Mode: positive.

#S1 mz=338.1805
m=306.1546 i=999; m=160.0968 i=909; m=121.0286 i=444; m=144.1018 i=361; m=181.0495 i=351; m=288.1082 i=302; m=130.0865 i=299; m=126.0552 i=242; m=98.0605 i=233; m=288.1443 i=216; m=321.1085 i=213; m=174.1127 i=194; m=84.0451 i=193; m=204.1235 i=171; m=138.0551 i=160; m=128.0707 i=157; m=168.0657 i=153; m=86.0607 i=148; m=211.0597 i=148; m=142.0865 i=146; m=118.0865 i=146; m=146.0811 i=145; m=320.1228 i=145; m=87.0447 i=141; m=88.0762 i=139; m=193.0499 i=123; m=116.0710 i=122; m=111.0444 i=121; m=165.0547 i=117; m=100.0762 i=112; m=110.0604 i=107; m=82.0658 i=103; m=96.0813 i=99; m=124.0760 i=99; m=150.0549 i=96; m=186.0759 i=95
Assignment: Ion C14H28NO8+, likely [M+H]+ of C14H27NO8; structure open. Class: Organooxygen compounds. (p = 0.96). Eluted at 1.0 min.
Peak assignments: 306.1546 C13H24NO7+ loss of CH4O; 288.1443 C13H22NO6+ loss of CH6O2; 204.1235 C9H18NO4+ loss of C5H10O4; 181.0495 C9H9O4+ loss of C5H19NO4; 174.1127 C8H16NO3+ loss of C6H12O5; 168.0657 C8H10NO3+ loss of C6H18O5; 165.0547 C9H9O3+ loss of C5H19NO5; 160.0968 C7H14NO3+ loss of C7H14O5; 150.0549 C8H8NO2+ loss of C6H20O6; 146.0811 C6H12NO3+ loss of C8H16O5; 144.1018 C7H14NO2+ loss of C7H14O6; 142.0865 C7H12NO2+ loss of C7H16O6; 138.0551 C7H8NO2+; 130.0865 C6H12NO2+; 128.0707 C6H10NO2+; 126.0552 C6H8NO2+; 124.0760 C7H10NO+; 121.0286 C7H5O2+; 118.0865 C5H12NO2+; 116.0710 C5H10NO2+; 111.0444 C6H7O2+; 110.0604 C6H8NO+; 100.0762 C5H10NO+; 98.0605 C5H8NO+; 96.0813 C6H10N+; 88.0762 C4H10NO+; 87.0447 C4H7O2+; 86.0607 C4H8NO+; 84.0451 C4H6NO+; 82.0658 C5H8N+

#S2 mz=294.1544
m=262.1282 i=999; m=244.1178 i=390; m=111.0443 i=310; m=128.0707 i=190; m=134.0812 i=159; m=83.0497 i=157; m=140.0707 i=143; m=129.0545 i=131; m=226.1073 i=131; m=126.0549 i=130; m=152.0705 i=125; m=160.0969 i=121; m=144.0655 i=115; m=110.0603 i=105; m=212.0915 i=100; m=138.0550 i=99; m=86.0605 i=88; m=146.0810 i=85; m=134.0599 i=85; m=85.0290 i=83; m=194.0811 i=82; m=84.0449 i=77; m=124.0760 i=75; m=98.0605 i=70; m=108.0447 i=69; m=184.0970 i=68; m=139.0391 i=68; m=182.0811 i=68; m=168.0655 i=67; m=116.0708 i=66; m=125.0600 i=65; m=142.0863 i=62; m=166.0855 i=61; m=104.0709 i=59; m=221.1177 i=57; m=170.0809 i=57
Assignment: Ion C12H24NO7+, likely [M+H]+ of C12H23NO7; structure open. (p = 0.98). Eluted at 1.0 min.
Peak assignments: 262.1282 C11H20NO6+ loss of CH4O; 244.1178 C11H18NO5+ loss of CH6O2; 226.1073 C11H16NO4+ loss of CH8O3; 212.0915 C10H14NO4+ loss of C2H10O3; 194.0811 C10H12NO3+ loss of C2H12O4; 184.0970 C9H14NO3+ loss of C3H10O4; 182.0811 C9H12NO3+ loss of C3H12O4; 160.0969 C7H14NO3+ loss of C5H10O4; 152.0705 C8H10NO2+ loss of C4H14O5; 146.0810 C6H12NO3+ loss of C6H12O4; 144.0655 C6H10NO3+ loss of C6H14O4; 142.0863 C7H12NO2+ loss of C5H12O5; 140.0707 C7H10NO2+ loss of C5H14O5; 139.0391 C7H7O3+ loss of C5H17NO4; 138.0550 C7H8NO2+ loss of C5H16O5; 134.0812 C5H12NO3+ loss of C7H12O4; 134.0599 C8H8NO+ loss of C4H16O6; 129.0545 C6H9O3+ loss of C6H15NO4; 128.0707 C6H10NO2+ loss of C6H14O5; 126.0549 C6H8NO2+ loss of C6H16O5; 125.0600 C7H9O2+ loss of C5H15NO5; 124.0760 C7H10NO+ loss of C5H14O6; 116.0708 C5H10NO2+ loss of C7H14O5; 111.0443 C6H7O2+ loss of C6H17NO5; 110.0603 C6H8NO+ loss of C6H16O6; 108.0447 C6H6NO+ loss of C6H18O6; 104.0709 C4H10NO2+ loss of C8H14O5; 98.0605 C5H8NO+ loss of C7H16O6; 86.0605 C4H8NO+; 85.0290 C4H5O2+; 84.0449 C4H6NO+; 83.0497 C5H7O+

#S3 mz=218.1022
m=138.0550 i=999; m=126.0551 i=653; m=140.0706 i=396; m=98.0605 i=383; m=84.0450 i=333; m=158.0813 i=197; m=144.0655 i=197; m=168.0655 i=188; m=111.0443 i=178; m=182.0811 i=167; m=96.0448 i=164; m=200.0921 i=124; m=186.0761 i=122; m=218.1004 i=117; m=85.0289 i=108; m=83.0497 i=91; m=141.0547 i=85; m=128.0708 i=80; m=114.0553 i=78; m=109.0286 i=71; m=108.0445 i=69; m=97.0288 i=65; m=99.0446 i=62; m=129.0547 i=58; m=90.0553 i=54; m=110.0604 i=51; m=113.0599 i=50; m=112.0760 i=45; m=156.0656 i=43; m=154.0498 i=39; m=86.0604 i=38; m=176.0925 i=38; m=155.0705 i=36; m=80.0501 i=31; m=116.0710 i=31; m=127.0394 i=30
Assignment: Ion formula C9H16NO5+; adduct and structure open. (p = 1.00). Eluted at 1.0 min.
Peak assignments: 218.1004 C9H16NO5+ precursor; 200.0921 C9H14NO4+ loss of H2O; 186.0761 C8H12NO4+ loss of CH4O; 182.0811 C9H12NO3+ loss of 2 H2O; 168.0655 C8H10NO3+ loss of CH6O2; 158.0813 C7H12NO3+ loss of C2H4O2; 156.0656 C7H10NO3+ loss of C2H6O2; 144.0655 C6H10NO3+ loss of C3H6O2; 141.0547 C7H9O3+ loss of C2H7NO2; 140.0706 C7H10NO2+ loss of C2H6O3; 138.0550 C7H8NO2+ loss of C2H8O3; 129.0547 C6H9O3+ loss of C3H7NO2; 128.0708 C6H10NO2+ loss of C3H6O3; 126.0551 C6H8NO2+ loss of C3H8O3; 114.0553 C5H8NO2+ loss of C4H8O3; 113.0599 C6H9O2+ loss of C3H7NO3; 112.0760 C6H10NO+ loss of C3H6O4; 111.0443 C6H7O2+ loss of C3H9NO3; 110.0604 C6H8NO+ loss of C3H8O4; 109.0286 C6H5O2+ loss of C3H11NO3; 108.0445 C6H6NO+ loss of C3H10O4; 99.0446 C5H7O2+ loss of C4H9NO3; 98.0605 C5H8NO+ loss of C4H8O4; 97.0288 C5H5O2+ loss of C4H11NO3; 96.0448 C5H6NO+ loss of C4H10O4; 90.0553 C3H8NO2+ loss of C6H8O3; 85.0289 C4H5O2+ loss of C5H11NO3; 84.0450 C4H6NO+ loss of C5H10O4; 83.0497 C5H7O+ loss of C4H9NO4

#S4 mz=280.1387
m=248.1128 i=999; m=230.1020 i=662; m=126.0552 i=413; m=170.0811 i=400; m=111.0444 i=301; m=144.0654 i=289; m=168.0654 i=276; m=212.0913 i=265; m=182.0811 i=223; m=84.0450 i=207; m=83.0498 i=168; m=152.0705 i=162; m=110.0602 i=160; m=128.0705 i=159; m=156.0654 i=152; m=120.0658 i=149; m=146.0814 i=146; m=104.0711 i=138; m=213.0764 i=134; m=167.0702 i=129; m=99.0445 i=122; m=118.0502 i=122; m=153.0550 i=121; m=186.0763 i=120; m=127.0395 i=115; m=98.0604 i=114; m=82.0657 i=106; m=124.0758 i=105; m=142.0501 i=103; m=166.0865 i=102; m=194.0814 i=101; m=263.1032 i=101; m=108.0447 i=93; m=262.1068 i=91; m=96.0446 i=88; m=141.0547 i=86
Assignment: Ion C11H22NO7+, likely [M+H]+ of C11H21NO7; structure open. (p = 0.95). Eluted at 1.1 min.
Peak assignments: 248.1128 C10H18NO6+ loss of CH4O; 230.1020 C10H16NO5+ loss of CH6O2; 213.0764 C10H13O5+ loss of CH9NO2; 194.0814 C10H12NO3+ loss of CH10O4; 186.0763 C8H12NO4+ loss of C3H10O3; 182.0811 C9H12NO3+ loss of C2H10O4; 170.0811 C8H12NO3+ loss of C3H10O4; 168.0654 C8H10NO3+ loss of C3H12O4; 167.0702 C9H11O3+ loss of C2H11NO4; 166.0865 C9H12NO2+ loss of C2H10O5; 153.0550 C8H9O3+ loss of C3H13NO4; 152.0705 C8H10NO2+ loss of C3H12O5; 146.0814 C6H12NO3+ loss of C5H10O4; 144.0654 C6H10NO3+ loss of C5H12O4; 142.0501 C6H8NO3+ loss of C5H14O4; 141.0547 C7H9O3+ loss of C4H13NO4; 128.0705 C6H10NO2+ loss of C5H12O5; 127.0395 C6H7O3+ loss of C5H15NO4; 126.0552 C6H8NO2+ loss of C5H14O5; 124.0758 C7H10NO+ loss of C4H12O6; 120.0658 C4H10NO3+ loss of C7H12O4; 118.0502 C4H8NO3+ loss of C7H14O4; 111.0444 C6H7O2+ loss of C5H15NO5; 110.0602 C6H8NO+ loss of C5H14O6; 108.0447 C6H6NO+ loss of C5H16O6; 104.0711 C4H10NO2+ loss of C7H12O5; 99.0445 C5H7O2+ loss of C6H15NO5; 98.0604 C5H8NO+ loss of C6H14O6; 96.0446 C5H6NO+ loss of C6H16O6; 84.0450 C4H6NO+ loss of C7H16O6; 83.0498 C5H7O+ loss of C6H15NO6; 82.0657 C5H8N+ loss of C6H14O7

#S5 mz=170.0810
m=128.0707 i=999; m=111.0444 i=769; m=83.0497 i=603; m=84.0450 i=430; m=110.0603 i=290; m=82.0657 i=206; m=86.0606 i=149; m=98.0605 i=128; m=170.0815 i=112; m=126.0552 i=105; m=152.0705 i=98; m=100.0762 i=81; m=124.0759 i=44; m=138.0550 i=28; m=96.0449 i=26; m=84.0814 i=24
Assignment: Ion formula C8H12NO3+; adduct and structure open. Possibly formed in the source. (p = 1.00). Eluted at 1.1 min.
Peak assignments: 170.0815 C8H12NO3+ precursor; 152.0705 C8H10NO2+ loss of H2O; 128.0707 C6H10NO2+ loss of C2H2O; 126.0552 C6H8NO2+ loss of C2H4O; 124.0759 C7H10NO+ loss of CH2O2; 111.0444 C6H7O2+ loss of C2H5NO; 110.0603 C6H8NO+ loss of C2H4O2; 100.0762 C5H10NO+ loss of C3H2O2; 98.0605 C5H8NO+ loss of C3H4O2; 86.0606 C4H8NO+ loss of C4H4O2; 84.0450 C4H6NO+ loss of C4H6O2; 83.0497 C5H7O+ loss of C3H5NO2; 82.0657 C5H8N+ loss of C3H4O3

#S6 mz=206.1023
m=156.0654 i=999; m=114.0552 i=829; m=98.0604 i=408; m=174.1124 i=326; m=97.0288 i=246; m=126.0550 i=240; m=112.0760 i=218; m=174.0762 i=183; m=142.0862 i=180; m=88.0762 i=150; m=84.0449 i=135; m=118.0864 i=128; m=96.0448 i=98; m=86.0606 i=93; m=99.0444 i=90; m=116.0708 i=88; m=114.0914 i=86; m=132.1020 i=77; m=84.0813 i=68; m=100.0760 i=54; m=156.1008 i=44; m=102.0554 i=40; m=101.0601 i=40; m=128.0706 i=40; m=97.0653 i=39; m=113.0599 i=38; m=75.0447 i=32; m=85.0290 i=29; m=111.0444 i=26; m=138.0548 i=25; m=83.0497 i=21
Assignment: Ion formula C8H16NO5+; adduct and structure open. (p = 1.00). Eluted at 1.0 min.
Peak assignments: 174.0762 C7H12NO4+ loss of CH4O; 156.0654 C7H10NO3+ loss of CH6O2; 142.0862 C7H12NO2+ loss of CH2O2 + H2O; 132.1020 C6H14NO2+ loss of C2H2O3; 126.0550 C6H8NO2+ loss of C2H8O3; 118.0864 C5H12NO2+ loss of C3H4O3; 116.0708 C5H10NO2+ loss of C3H6O3; 114.0914 C6H12NO+ loss of C2H4O4; 114.0552 C5H8NO2+ loss of C3H8O3; 112.0760 C6H10NO+ loss of C2H6O4; 102.0554 C4H8NO2+ loss of C4H8O3; 100.0760 C5H10NO+ loss of C3H6O4; 99.0444 C5H7O2+ loss of C3H9NO3; 98.0604 C5H8NO+ loss of C3H8O4; 97.0288 C5H5O2+ loss of C3H11NO3; 96.0448 C5H6NO+ loss of C3H10O4; 88.0762 C4H10NO+ loss of C4H6O4; 86.0606 C4H8NO+ loss of C4H8O4; 84.0813 C5H10N+ loss of C3H6O5; 84.0449 C4H6NO+ loss of C4H10O4

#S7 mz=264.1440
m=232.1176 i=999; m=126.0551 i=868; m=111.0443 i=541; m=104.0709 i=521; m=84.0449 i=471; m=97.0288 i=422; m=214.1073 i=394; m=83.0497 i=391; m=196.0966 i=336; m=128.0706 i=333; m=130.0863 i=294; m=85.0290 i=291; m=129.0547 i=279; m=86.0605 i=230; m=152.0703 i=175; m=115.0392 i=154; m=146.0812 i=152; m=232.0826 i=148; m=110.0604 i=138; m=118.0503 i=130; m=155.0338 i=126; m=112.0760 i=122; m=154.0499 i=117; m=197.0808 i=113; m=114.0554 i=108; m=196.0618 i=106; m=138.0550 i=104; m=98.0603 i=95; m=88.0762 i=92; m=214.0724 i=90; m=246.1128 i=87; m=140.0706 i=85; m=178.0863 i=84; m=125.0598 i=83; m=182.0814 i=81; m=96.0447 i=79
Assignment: Ion C11H22NO6+, likely [M+H]+ of C11H21NO6; structure open. (p = 0.95). Eluted at 1.0 min.
Peak assignments: 232.1176 C10H18NO5+ loss of CH4O; 214.1073 C10H16NO4+ loss of CH6O2; 197.0808 C10H13O4+ loss of CH9NO2; 196.0966 C10H14NO3+ loss of CH8O3; 182.0814 C9H12NO3+ loss of C2H10O3; 178.0863 C10H12NO2+ loss of CH10O4; 152.0703 C8H10NO2+ loss of C3H12O4; 146.0812 C6H12NO3+ loss of C5H10O3; 140.0706 C7H10NO2+ loss of C4H12O4; 138.0550 C7H8NO2+ loss of C4H14O4; 130.0863 C6H12NO2+ loss of C5H10O4; 129.0547 C6H9O3+ loss of C5H13NO3; 128.0706 C6H10NO2+ loss of C5H12O4; 126.0551 C6H8NO2+ loss of C5H14O4; 125.0598 C7H9O2+ loss of C4H13NO4; 118.0503 C4H8NO3+ loss of C7H14O3; 115.0392 C5H7O3+ loss of C6H15NO3; 114.0554 C5H8NO2+ loss of C6H14O4; 112.0760 C6H10NO+ loss of C5H12O5; 111.0443 C6H7O2+ loss of C5H15NO4; 110.0604 C6H8NO+ loss of C5H14O5; 104.0709 C4H10NO2+ loss of C7H12O4; 98.0603 C5H8NO+ loss of C6H14O5; 97.0288 C5H5O2+ loss of C6H17NO4; 96.0447 C5H6NO+ loss of C6H16O5; 88.0762 C4H10NO+ loss of C7H12O5; 86.0605 C4H8NO+ loss of C7H14O5; 85.0290 C4H5O2+ loss of C7H17NO4; 84.0449 C4H6NO+ loss of C7H16O5; 83.0497 C5H7O+ loss of C6H15NO5

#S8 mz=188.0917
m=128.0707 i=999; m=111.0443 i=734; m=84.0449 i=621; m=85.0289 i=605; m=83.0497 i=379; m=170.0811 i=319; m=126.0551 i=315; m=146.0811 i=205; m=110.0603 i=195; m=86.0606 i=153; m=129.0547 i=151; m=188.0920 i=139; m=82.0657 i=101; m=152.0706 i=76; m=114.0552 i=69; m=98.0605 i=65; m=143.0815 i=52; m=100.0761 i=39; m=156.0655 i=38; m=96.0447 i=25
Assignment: Ion formula C8H14NO4+; adduct and structure open. Possibly formed in the source. (p = 1.00). Eluted at 1.0 min.
Peak assignments: 188.0920 C8H14NO4+ precursor; 170.0811 C8H12NO3+ loss of H2O; 152.0706 C8H10NO2+ loss of 2 H2O; 146.0811 C6H12NO3+ loss of C2H2O; 129.0547 C6H9O3+ loss of C2H5NO; 128.0707 C6H10NO2+ loss of C2H4O2; 126.0551 C6H8NO2+ loss of C2H6O2; 114.0552 C5H8NO2+ loss of C3H6O2; 111.0443 C6H7O2+ loss of C2H7NO2; 110.0603 C6H8NO+ loss of C2H6O3; 98.0605 C5H8NO+ loss of C3H6O3; 86.0606 C4H8NO+ loss of C4H6O3; 85.0289 C4H5O2+ loss of C4H9NO2; 84.0449 C4H6NO+ loss of C4H8O3; 83.0497 C5H7O+ loss of C3H7NO3; 82.0657 C5H8N+ loss of C3H6O4

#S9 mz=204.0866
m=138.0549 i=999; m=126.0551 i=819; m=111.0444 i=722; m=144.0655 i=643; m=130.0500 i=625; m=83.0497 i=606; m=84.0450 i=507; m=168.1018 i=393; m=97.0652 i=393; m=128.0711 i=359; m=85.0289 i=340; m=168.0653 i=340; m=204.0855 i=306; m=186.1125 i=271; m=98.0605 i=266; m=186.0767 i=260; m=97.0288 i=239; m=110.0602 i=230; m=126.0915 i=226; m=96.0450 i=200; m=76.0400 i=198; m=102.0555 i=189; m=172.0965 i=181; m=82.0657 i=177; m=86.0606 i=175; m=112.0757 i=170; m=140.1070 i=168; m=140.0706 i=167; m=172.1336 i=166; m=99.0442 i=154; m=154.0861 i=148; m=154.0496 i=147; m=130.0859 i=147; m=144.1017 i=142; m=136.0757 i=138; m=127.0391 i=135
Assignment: Ion formula C8H14NO5+; adduct and structure open. (p = 1.00). Eluted at 1.1 min.
Peak assignments: 204.0855 C8H14NO5+ precursor; 186.0767 C8H12NO4+ loss of H2O; 168.0653 C8H10NO3+ loss of 2 H2O; 154.0496 C7H8NO3+ loss of CH6O2; 144.0655 C6H10NO3+ loss of C2H4O2; 140.0706 C7H10NO2+ loss of CH2O2 + H2O; 138.0549 C7H8NO2+ loss of CH6O3; 130.0859 C6H12NO2+ loss of C2H2O3; 130.0500 C5H8NO3+ loss of C3H6O2; 128.0711 C6H10NO2+ loss of C2H4O3; 127.0391 C6H7O3+ loss of C2H7NO2; 126.0915 C7H12NO+ loss of CH2O4; 126.0551 C6H8NO2+ loss of C2H6O3; 112.0757 C6H10NO+ loss of C2H4O4; 111.0444 C6H7O2+ loss of C2H7NO3; 110.0602 C6H8NO+ loss of C2H6O4; 102.0555 C4H8NO2+ loss of C4H6O3; 99.0442 C5H7O2+ loss of C3H7NO3; 98.0605 C5H8NO+ loss of C3H6O4; 97.0652 C6H9O+ loss of C2H5NO4; 97.0288 C5H5O2+ loss of C3H9NO3; 96.0450 C5H6NO+ loss of C3H8O4; 86.0606 C4H8NO+ loss of C4H6O4; 85.0289 C4H5O2+ loss of C4H9NO3; 84.0450 C4H6NO+ loss of C4H8O4; 83.0497 C5H7O+ loss of C3H7NO4; 82.0657 C5H8N+ loss of C3H6O5; 76.0400 C2H6NO2+ loss of C6H8O3

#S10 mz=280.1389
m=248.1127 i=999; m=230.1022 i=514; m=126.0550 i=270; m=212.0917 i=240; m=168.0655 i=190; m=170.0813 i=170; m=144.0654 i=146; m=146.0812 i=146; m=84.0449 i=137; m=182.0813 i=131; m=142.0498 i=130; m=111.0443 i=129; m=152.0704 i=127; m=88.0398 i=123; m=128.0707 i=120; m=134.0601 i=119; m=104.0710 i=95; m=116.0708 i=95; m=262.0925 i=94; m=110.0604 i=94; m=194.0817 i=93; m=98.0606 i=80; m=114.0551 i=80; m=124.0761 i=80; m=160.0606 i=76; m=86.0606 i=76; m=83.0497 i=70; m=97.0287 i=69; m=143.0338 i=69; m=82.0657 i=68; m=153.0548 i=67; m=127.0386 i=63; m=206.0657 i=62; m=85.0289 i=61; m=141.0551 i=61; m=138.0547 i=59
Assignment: Ion C11H22NO7+, likely [M+H]+ of C11H21NO7; structure open. (p = 0.97). Eluted at 1.0 min.
Peak assignments: 248.1127 C10H18NO6+ loss of CH4O; 230.1022 C10H16NO5+ loss of CH6O2; 212.0917 C10H14NO4+ loss of CH8O3; 206.0657 C7H12NO6+ loss of C4H10O; 194.0817 C10H12NO3+ loss of CH10O4; 182.0813 C9H12NO3+ loss of C2H10O4; 170.0813 C8H12NO3+ loss of C3H10O4; 168.0655 C8H10NO3+ loss of C3H12O4; 160.0606 C6H10NO4+ loss of C5H12O3; 153.0548 C8H9O3+ loss of C3H13NO4; 152.0704 C8H10NO2+ loss of C3H12O5; 146.0812 C6H12NO3+ loss of C5H10O4; 144.0654 C6H10NO3+ loss of C5H12O4; 143.0338 C6H7O4+ loss of C5H15NO3; 142.0498 C6H8NO3+ loss of C5H14O4; 141.0551 C7H9O3+ loss of C4H13NO4; 138.0547 C7H8NO2+ loss of C4H14O5; 134.0601 C8H8NO+ loss of C3H14O6; 128.0707 C6H10NO2+ loss of C5H12O5; 127.0386 C6H7O3+ loss of C5H15NO4; 126.0550 C6H8NO2+ loss of C5H14O5; 124.0761 C7H10NO+ loss of C4H12O6; 116.0708 C5H10NO2+ loss of C6H12O5; 114.0551 C5H8NO2+ loss of C6H14O5; 111.0443 C6H7O2+ loss of C5H15NO5; 110.0604 C6H8NO+ loss of C5H14O6; 104.0710 C4H10NO2+ loss of C7H12O5; 98.0606 C5H8NO+ loss of C6H14O6; 97.0287 C5H5O2+ loss of C6H17NO5; 88.0398 C3H6NO2+ loss of C8H16O5; 86.0606 C4H8NO+ loss of C7H14O6; 85.0289 C4H5O2+ loss of C7H17NO5; 84.0449 C4H6NO+ loss of C7H16O6; 83.0497 C5H7O+ loss of C6H15NO6; 82.0657 C5H8N+ loss of C6H14O7

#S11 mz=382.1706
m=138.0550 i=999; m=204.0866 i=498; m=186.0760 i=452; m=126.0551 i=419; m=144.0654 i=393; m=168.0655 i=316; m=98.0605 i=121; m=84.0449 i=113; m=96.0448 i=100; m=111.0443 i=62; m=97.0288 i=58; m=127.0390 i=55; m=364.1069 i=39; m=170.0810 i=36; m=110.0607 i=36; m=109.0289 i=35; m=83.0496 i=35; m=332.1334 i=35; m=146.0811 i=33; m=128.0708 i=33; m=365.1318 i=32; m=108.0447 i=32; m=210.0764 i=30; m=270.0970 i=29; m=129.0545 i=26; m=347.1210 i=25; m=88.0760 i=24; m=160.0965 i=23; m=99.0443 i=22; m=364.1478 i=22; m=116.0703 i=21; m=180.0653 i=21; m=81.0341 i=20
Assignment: Ion C15H28NO10+, likely [M+H]+ of C15H27NO10; structure open. (p = 0.99). Eluted at 1.1 min.
Peak assignments: 204.0866 C8H14NO5+ loss of C7H14O5; 186.0760 C8H12NO4+ loss of C7H16O6; 168.0655 C8H10NO3+; 144.0654 C6H10NO3+; 138.0550 C7H8NO2+; 127.0390 C6H7O3+; 126.0551 C6H8NO2+; 111.0443 C6H7O2+; 98.0605 C5H8NO+; 97.0288 C5H5O2+; 96.0448 C5H6NO+; 84.0449 C4H6NO+

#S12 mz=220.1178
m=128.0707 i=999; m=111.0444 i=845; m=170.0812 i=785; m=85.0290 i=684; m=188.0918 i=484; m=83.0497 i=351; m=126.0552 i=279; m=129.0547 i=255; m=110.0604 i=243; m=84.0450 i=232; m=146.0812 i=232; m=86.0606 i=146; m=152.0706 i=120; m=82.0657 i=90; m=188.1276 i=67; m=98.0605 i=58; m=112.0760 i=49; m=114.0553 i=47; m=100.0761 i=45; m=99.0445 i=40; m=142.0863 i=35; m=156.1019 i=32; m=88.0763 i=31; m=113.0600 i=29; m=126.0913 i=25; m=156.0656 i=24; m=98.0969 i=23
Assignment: Ion C9H18NO5+, likely [M+H]+ of C9H17NO5; structure open. (p = 0.99). Eluted at 1.0 min.
Peak assignments: 188.0918 C8H14NO4+ loss of CH4O; 170.0812 C8H12NO3+ loss of CH6O2; 152.0706 C8H10NO2+ loss of CH8O3; 146.0812 C6H12NO3+ loss of C3H6O2; 129.0547 C6H9O3+ loss of C3H9NO2; 128.0707 C6H10NO2+ loss of C3H8O3; 126.0552 C6H8NO2+ loss of C3H10O3; 114.0553 C5H8NO2+ loss of C4H10O3; 112.0760 C6H10NO+ loss of C3H8O4; 111.0444 C6H7O2+ loss of C3H11NO3; 110.0604 C6H8NO+ loss of C3H10O4; 100.0761 C5H10NO+ loss of C4H8O4; 99.0445 C5H7O2+ loss of C4H11NO3; 98.0605 C5H8NO+ loss of C4H10O4; 86.0606 C4H8NO+ loss of C5H10O4; 85.0290 C4H5O2+ loss of C5H13NO3; 84.0450 C4H6NO+ loss of C5H12O4; 83.0497 C5H7O+ loss of C4H11NO4; 82.0657 C5H8N+ loss of C4H10O5

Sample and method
Source given for the study: environmental samples
MS platform: Q Exactive
Material: seawater dissolved organic matter
Extract: solid-phase extraction, PPL cartridge
Setting: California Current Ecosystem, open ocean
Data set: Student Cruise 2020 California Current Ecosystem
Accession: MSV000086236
